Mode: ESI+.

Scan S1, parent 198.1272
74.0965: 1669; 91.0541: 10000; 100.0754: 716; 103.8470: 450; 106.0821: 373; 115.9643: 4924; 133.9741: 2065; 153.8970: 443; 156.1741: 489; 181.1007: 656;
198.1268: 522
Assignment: The ion is C14H16N+. Class: Benzene and substituted derivatives. Estimated probability 0.97. RT 8.4 min.
Peak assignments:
  198.1268 C14H16N+ (precursor)
  181.1007 C14H13+
  91.0541 C7H7+

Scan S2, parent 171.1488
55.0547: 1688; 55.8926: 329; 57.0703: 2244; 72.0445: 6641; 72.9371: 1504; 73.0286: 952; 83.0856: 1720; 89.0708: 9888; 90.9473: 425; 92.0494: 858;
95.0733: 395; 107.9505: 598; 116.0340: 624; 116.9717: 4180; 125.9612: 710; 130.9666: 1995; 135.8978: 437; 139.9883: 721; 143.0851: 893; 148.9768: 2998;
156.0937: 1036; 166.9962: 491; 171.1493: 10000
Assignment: Ion C9H19N2O+, likely [M+H]+ of C9H18N2O; structure open. Estimated probability 0.96. RT 8.0 min.
Structure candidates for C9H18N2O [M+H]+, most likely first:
  50% 3-Cyclohexyl-1,1-dimethylurea, CN(C)C(=O)NC1CCCCC1
  50% none of these
Peak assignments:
  171.1493 C9H19N2O+ (precursor)
  92.0494 C6H6N+
  89.0708 C3H9N2O+
  83.0856 C6H11+
  72.0445 C3H6NO+
  57.0703 C4H9+
  55.0547 C4H7+

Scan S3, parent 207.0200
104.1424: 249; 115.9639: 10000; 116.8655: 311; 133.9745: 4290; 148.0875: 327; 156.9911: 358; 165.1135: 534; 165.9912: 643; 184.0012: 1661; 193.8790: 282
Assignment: Not annotated. RT 9.4 min.

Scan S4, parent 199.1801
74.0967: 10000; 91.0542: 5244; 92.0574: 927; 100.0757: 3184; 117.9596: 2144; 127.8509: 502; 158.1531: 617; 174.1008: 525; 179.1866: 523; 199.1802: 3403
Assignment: Ion C11H23N2O+, likely [M+H]+ of C11H22N2O; structure open. Class: Organic carbonic acids and derivatives. Estimated probability 0.93. RT 9.0 min.
Structure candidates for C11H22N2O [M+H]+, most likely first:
  38% 3-cyclohexyl-1,1-diethylurea, CCN(CC)C(=O)NC1CCCCC1
  62% none of these
Peak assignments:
  199.1802 C11H23N2O+ (precursor)
  158.1531 C9H20NO+
  100.0757 C5H10NO+
  91.0542 C7H7+
  74.0967 C4H12N+

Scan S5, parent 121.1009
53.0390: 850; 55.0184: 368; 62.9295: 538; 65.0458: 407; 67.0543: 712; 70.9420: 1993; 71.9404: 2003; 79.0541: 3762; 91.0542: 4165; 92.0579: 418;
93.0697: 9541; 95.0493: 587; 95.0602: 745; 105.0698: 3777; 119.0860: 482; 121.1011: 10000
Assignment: The ion is C9H13+. Estimated probability 1.00. RT 7.7 min.
Peak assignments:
  121.1011 C9H13+ (precursor)
  105.0698 C8H9+
  93.0697 C7H9+
  91.0542 C7H7+
  79.0541 C6H7+
  67.0543 C5H7+
  53.0390 C4H5+

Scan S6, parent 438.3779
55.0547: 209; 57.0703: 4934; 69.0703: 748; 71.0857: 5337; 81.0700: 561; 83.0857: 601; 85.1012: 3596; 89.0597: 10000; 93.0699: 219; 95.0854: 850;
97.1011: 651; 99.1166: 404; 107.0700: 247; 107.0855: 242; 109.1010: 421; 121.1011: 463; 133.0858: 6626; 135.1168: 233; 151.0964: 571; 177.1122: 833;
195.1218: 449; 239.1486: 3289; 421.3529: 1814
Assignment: Ion C23H52NO6+, likely [M+NH4]+ of C23H48O6; structure open. Class: Organooxygen compounds. Estimated probability 0.98. RT 7.2 min.
Structure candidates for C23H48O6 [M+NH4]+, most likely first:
  30% 2-[2-[2-[2-(2-tridecoxyethoxy)ethoxy]ethoxy]ethoxy]ethanol, CCCCCCCCCCCCCOCCOCCOCCOCCOCCO
  70% none of these
Peak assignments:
  421.3529 C23H49O6+
  239.1486 C10H23O6+
  195.1218 C8H19O5+
  151.0964 C6H15O4+
  121.1011 C9H13+
  109.1010 C8H13+
  99.1166 C7H15+
  97.1011 C7H13+
  95.0854 C7H11+
  85.1012 C6H13+
  83.0857 C6H11+
  81.0700 C6H9+
  71.0857 C5H11+
  69.0703 C5H9+
  57.0703 C4H9+

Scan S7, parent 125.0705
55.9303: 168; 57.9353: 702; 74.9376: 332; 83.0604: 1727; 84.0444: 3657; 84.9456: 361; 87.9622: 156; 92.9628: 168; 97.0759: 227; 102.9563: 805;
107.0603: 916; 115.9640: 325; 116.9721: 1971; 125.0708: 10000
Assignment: The ion is C6H9N2O+. Estimated probability 0.99. RT 9.4 min.
Peak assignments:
  125.0708 C6H9N2O+ (precursor)
  107.0603 C6H7N2+
  97.0759 C5H9N2+
  84.0444 C4H6NO+
  83.0604 C4H7N2+

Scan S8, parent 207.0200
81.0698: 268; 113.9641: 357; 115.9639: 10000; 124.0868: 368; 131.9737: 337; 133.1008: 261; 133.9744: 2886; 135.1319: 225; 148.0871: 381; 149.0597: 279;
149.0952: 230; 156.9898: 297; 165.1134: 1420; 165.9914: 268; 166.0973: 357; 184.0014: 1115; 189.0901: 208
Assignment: No annotation. RT 8.0 min.

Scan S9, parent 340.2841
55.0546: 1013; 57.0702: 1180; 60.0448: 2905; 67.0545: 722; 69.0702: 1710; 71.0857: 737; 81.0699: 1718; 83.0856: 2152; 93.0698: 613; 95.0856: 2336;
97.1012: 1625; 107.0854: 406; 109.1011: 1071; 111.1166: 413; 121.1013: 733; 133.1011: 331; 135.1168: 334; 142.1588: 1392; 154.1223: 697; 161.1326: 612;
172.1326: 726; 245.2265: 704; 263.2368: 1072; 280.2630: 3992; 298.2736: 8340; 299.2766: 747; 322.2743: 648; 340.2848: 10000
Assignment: The ion is C20H38NO3+. Estimated probability 1.00. RT 7.3 min.
Peak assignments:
  340.2848 C20H38NO3+ (precursor)
  322.2743 C20H36NO2+
  298.2736 C18H36NO2+
  280.2630 C18H34NO+
  263.2368 C18H31O+
  245.2265 C18H29+
  172.1326 C9H18NO2+
  161.1326 C12H17+
  154.1223 C9H16NO+
  142.1588 C9H20N+
  135.1168 C10H15+
  121.1013 C9H13+
  111.1166 C8H15+
  109.1011 C8H13+
  107.0854 C8H11+
  97.1012 C7H13+
  95.0856 C7H11+
  93.0698 C7H9+
  83.0856 C6H11+
  81.0699 C6H9+
  71.0857 C5H11+
  69.0702 C5H9+
  67.0545 C5H7+
  60.0448 C2H6NO+
  57.0702 C4H9+
  55.0546 C4H7+

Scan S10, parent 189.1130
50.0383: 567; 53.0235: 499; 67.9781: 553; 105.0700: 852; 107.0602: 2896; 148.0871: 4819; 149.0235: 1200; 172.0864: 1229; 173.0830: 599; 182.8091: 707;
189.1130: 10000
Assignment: The ion is C10H13N4+. Estimated probability 1.00. RT 8.3 min.
Peak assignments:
  189.1130 C10H13N4+ (precursor)
  173.0830 C9H9N4+
  172.0864 C10H10N3+
  148.0871 C8H10N3+
  107.0602 C6H7N2+
  105.0700 C8H9+

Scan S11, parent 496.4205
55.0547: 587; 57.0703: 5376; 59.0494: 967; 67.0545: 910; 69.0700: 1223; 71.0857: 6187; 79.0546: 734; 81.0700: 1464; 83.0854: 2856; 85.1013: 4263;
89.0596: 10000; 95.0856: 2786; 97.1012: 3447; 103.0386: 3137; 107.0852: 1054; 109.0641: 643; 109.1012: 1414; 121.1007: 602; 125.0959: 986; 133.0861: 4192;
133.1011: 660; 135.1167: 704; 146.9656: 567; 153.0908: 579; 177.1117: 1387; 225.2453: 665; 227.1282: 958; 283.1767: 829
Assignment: Ion C26H58NO7+, likely [M+NH4]+ of C26H54O7; structure open. Class: Organooxygen compounds. Estimated probability 0.91. RT 7.3 min.
Structure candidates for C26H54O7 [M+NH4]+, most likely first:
  59% 3,6,9,12,15,18-Hexaoxadotriacontan-1-ol, CCCCCCCCCCCCCCOCCOCCOCCOCCOCCOCCO
  41% none of these
Peak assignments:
  227.1282 C12H19O4+
  153.0908 C9H13O2+
  135.1167 C10H15+
  133.1011 C10H13+
  125.0959 C8H13O+
  121.1007 C9H13+
  109.1012 C8H13+
  109.0641 C7H9O+
  107.0852 C8H11+
  103.0386 C4H7O3+
  97.1012 C7H13+
  95.0856 C7H11+
  85.1013 C6H13+
  83.0854 C6H11+
  81.0700 C6H9+
  79.0546 C6H7+
  71.0857 C5H11+
  69.0700 C5H9+
  67.0545 C5H7+
  59.0494 C3H7O+
  57.0703 C4H9+
  55.0547 C4H7+

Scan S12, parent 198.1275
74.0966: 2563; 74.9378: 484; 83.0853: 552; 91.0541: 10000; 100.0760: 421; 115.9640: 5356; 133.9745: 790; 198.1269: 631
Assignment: The ion is C14H16N+. Class: Benzene and substituted derivatives. Estimated probability 0.97. RT 8.9 min.
Peak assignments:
  198.1269 C14H16N+ (precursor)
  91.0541 C7H7+
  83.0853 C6H11+

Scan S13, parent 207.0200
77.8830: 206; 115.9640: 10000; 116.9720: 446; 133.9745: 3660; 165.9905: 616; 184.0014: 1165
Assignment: No confident match or formula. RT 10.9 min.

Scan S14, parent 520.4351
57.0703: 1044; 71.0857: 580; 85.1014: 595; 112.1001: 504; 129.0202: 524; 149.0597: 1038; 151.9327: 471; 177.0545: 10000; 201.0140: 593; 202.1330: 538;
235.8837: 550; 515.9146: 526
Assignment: Ion C32H58NO4+, likely [M+NH4]+ of C32H54O4; structure open. Estimated probability 0.96. RT 10.1 min.
Peak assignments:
  177.0545 C10H9O3+
  149.0597 C9H9O2+
  85.1014 C6H13+
  71.0857 C5H11+
  57.0703 C4H9+

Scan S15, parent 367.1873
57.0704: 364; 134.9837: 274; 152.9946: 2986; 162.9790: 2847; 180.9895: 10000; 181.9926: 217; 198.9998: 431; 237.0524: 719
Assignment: Ion C16H32O7P+, likely [M+H]+ of C16H31O7P; structure open. Class: Organic phosphonic acids and derivatives. Estimated probability 0.94. RT 7.3 min.
Structure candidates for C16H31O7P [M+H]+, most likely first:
  7% CCCCOC(=O)CC(C(=O)O)P(=O)(OCCCC)OCCCC (in silico)
  5% CCCCOC(=O)CC(C(=O)OCCCC)P(=O)(OCC)OCC (in silico)
  88% none of these
Peak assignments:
  237.0524 C8H14O6P+
  198.9998 C4H8O7P+
  180.9895 C4H6O6P+
  162.9790 C4H4O5P+
  152.9946 C3H6O5P+

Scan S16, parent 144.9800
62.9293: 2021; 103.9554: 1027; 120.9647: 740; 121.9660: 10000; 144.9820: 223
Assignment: Not annotated. RT 8.6 min.

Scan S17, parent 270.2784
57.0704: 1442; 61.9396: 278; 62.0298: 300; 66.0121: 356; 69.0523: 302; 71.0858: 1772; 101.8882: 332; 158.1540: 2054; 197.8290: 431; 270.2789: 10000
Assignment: Ion C17H36NO+, likely [M+H]+ of C17H35NO; structure open. Estimated probability 0.95. RT 7.9 min.
Structure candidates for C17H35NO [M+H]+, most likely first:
  28% N,N-bis(2-ethylhexyl)formamide, CCCCC(CC)CN(C=O)CC(CC)CCCC
  6% N,N-dioctylformamide, CCCCCCCCN(C=O)CCCCCCCC
  4% N-octylnonanamide, CCCCCCCCNC(=O)CCCCCCCC
  62% none of these
Peak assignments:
  270.2789 C17H36NO+ (precursor)
  158.1540 C9H20NO+
  71.0858 C5H11+
  57.0704 C4H9+

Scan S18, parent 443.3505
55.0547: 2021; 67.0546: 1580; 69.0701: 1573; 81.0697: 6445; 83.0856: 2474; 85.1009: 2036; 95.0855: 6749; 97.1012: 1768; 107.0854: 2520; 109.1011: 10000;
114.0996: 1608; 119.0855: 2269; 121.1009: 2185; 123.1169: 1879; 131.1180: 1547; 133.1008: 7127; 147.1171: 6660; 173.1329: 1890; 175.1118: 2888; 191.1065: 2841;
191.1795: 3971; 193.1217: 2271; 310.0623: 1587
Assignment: The ion is C29H47O3+. Class: Steroids and steroid derivatives. Estimated probability 1.00. RT 7.5 min.
Structure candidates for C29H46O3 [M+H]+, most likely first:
  37% 7-Oxocholesteryl acetate, CC(=O)OC1CCC2(C)C(=CC(=O)C3C2CCC2(C)C(C(C)CCCC(C)C)CCC32)C1
  9% 4beta-methylzymosterol-4alpha-carboxylate, CC(C)=CCCC(C)C1CCC2C3=C(CCC21C)C1(C)CCC(O)C(C)(C(=O)O)C1CC3
  4% 7-dehydroporiferasterol peroxide, CCC(C=CC(C)C1CCC2C1(C)CCC1C23C=CC2(CC(O)CCC12C)OO3)C(C)C
  3% CC(C)CCCC(C)C1CCC2C3CCC4(O)CC5OC(=O)C=C5CC4(C)C3CCC12C
  47% none of these
Peak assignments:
  193.1217 C12H17O2+
  191.1795 C14H23+
  191.1065 C12H15O2+
  175.1118 C12H15O+
  173.1329 C13H17+
  147.1171 C11H15+
  133.1008 C10H13+
  123.1169 C9H15+
  121.1009 C9H13+
  119.0855 C9H11+
  109.1011 C8H13+
  107.0854 C8H11+
  97.1012 C7H13+
  95.0855 C7H11+
  85.1009 C6H13+
  83.0856 C6H11+
  81.0697 C6H9+
  69.0701 C5H9+
  67.0546 C5H7+
  55.0547 C4H7+

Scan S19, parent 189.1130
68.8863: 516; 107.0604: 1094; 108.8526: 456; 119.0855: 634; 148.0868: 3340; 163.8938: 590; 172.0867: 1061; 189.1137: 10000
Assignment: The ion is C10H13N4+. Estimated probability 1.00. RT 8.8 min.
Peak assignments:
  189.1137 C10H13N4+ (precursor)
  172.0867 C10H10N3+
  148.0868 C8H10N3+
  107.0604 C6H7N2+

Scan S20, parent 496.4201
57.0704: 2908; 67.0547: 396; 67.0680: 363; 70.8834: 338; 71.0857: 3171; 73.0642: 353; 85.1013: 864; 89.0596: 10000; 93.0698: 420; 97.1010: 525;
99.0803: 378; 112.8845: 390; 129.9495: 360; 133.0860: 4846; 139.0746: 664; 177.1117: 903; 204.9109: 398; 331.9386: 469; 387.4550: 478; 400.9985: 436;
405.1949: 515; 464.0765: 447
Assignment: Ion C26H58NO7+, likely [M+NH4]+ of C26H54O7; structure open. Class: Organooxygen compounds. Estimated probability 0.96. RT 7.9 min.
Structure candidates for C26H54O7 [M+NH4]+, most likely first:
  51% 3,6,9,12,15,18-Hexaoxadotriacontan-1-ol, CCCCCCCCCCCCCCOCCOCCOCCOCCOCCOCCO
  49% none of these
Peak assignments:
  139.0746 C8H11O2+
  97.1010 C7H13+
  93.0698 C7H9+
  85.1013 C6H13+
  71.0857 C5H11+
  57.0704 C4H9+

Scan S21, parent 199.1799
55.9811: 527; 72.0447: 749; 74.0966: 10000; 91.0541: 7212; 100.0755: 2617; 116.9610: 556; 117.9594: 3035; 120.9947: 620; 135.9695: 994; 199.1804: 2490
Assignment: Ion C11H23N2O+, likely [M+H]+ of C11H22N2O; structure open. Class: Organic carbonic acids and derivatives. Estimated probability 0.93. RT 8.5 min.
Structure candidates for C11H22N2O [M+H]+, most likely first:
  38% 3-cyclohexyl-1,1-diethylurea, CCN(CC)C(=O)NC1CCCCC1
  62% none of these
Peak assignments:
  199.1804 C11H23N2O+ (precursor)
  100.0755 C5H10NO+
  91.0541 C7H7+
  74.0966 C4H12N+
  72.0447 C3H6NO+

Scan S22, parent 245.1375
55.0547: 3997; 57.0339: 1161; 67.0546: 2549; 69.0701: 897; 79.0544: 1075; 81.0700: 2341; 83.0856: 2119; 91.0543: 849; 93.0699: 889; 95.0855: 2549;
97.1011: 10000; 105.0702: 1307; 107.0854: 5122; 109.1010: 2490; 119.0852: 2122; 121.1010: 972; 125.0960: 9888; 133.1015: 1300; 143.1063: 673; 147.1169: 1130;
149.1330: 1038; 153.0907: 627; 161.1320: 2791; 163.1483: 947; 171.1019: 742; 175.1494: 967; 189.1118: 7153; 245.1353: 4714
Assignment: The ion is C12H21O5+. Estimated probability 1.00. RT 7.3 min.
Peak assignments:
  245.1353 C12H21O5+ (precursor)
  189.1118 C9H17O4+
  171.1019 C9H15O3+
  153.0907 C9H13O2+
  149.1330 C11H17+
  147.1169 C11H15+
  143.1063 C8H15O2+
  133.1015 C10H13+
  125.0960 C8H13O+
  121.1010 C9H13+
  119.0852 C9H11+
  109.1010 C8H13+
  107.0854 C8H11+
  105.0702 C8H9+
  97.1011 C7H13+
  95.0855 C7H11+
  93.0699 C7H9+
  91.0543 C7H7+
  83.0856 C6H11+
  81.0700 C6H9+
  79.0544 C6H7+
  69.0701 C5H9+
  67.0546 C5H7+
  57.0339 C3H5O+
  55.0547 C4H7+

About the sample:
Organism or sample type: Homo sapiens
Acquired on: Q Exactive
Study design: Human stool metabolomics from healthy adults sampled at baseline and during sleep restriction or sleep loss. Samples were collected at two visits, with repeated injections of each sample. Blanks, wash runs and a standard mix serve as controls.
Treatment: baseline (normal sleep)
Time: visit 1
Extract: ethanol-water (9:1)
Method: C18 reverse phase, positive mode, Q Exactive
Material: stool
Project: ONR Primary - Stool
Tags: metabolomics, GNPS, Humans, Sleep
